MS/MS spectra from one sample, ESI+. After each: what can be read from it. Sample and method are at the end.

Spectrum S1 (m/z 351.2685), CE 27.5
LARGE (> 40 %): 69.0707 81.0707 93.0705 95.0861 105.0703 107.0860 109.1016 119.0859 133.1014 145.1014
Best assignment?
Composition C25H35O+; not identified further.
Peak assignments: m/z 69.0707 C5H9+; m/z 81.0707 C6H9+; m/z 93.0705 C7H9+; m/z 95.0861 C7H11+; m/z 105.0703 C8H9+; m/z 107.0860 C8H11+; m/z 109.1016 C8H13+; m/z 119.0859 C9H11+; m/z 133.1014 C10H13+; m/z 145.1014 C11H13+

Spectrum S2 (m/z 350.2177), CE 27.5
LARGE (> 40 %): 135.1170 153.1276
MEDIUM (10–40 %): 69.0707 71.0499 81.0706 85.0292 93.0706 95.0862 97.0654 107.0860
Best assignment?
Likely formula C16H28O7 ([M+NH4]+, ion C16H32NO7+).
Peak assignments: m/z 69.0707 C5H9+; m/z 71.0499 C4H7O+; m/z 81.0706 C6H9+; m/z 85.0292 C4H5O2+; m/z 93.0706 C7H9+; m/z 95.0862 C7H11+; m/z 97.0654 C6H9O+; m/z 107.0860 C8H11+; m/z 135.1170 C10H15+; m/z 153.1276 C10H17O+ loss of C6H15NO6

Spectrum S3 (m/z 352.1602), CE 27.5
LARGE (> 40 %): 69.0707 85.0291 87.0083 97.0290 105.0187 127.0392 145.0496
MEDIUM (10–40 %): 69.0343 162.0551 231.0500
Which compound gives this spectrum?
Composition C14H26NO9+; not identified further.
Peak assignments: m/z 69.0343 C4H5O+; m/z 69.0707 C5H9+; m/z 85.0291 C4H5O2+; m/z 87.0083 C3H3O3+; m/z 97.0290 C5H5O2+; m/z 105.0187 C3H5O4+; m/z 127.0392 C6H7O3+; m/z 145.0496 C6H9O4+; m/z 162.0551 C9H8NO2+ loss of C5H18O7

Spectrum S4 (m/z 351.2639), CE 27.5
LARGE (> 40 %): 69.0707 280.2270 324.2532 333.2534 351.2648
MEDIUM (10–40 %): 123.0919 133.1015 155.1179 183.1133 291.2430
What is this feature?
Tentative composition C20H35N2O3+.
Peak assignments: m/z 69.0707 C5H9+; m/z 123.0919 C7H11N2+; m/z 133.1015 C10H13+; m/z 155.1179 C8H15N2O+ loss of C12H20O2; m/z 183.1133 C9H15N2O2+ loss of C11H20O; m/z 280.2270 C17H30NO2+ loss of C3H5NO; m/z 291.2430 C18H31N2O+ loss of C2H4O2; m/z 324.2532 C19H34NO3+ loss of HCN; m/z 333.2534 C20H33N2O2+ loss of H2O; m/z 351.2648 C20H35N2O3+ (precursor)

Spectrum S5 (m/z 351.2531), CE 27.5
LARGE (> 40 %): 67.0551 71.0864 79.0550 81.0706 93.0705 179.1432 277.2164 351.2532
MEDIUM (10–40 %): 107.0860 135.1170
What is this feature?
Composition C21H35O4+; not identified further.
Peak assignments: m/z 67.0551 C5H7+; m/z 71.0864 C5H11+; m/z 79.0550 C6H7+; m/z 81.0706 C6H9+; m/z 93.0705 C7H9+; m/z 107.0860 C8H11+; m/z 135.1170 C10H15+; m/z 179.1432 C12H19O+ loss of C9H16O3; m/z 277.2164 C18H29O2+ loss of C3H6O2; m/z 351.2532 C21H35O4+ (precursor)

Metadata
Organism listed for the study: Biancaea decapetala
Instrument: Q Exactive
Project: Reference metabolome of Biancaea decapetala, several tissues, redundant spectra removed
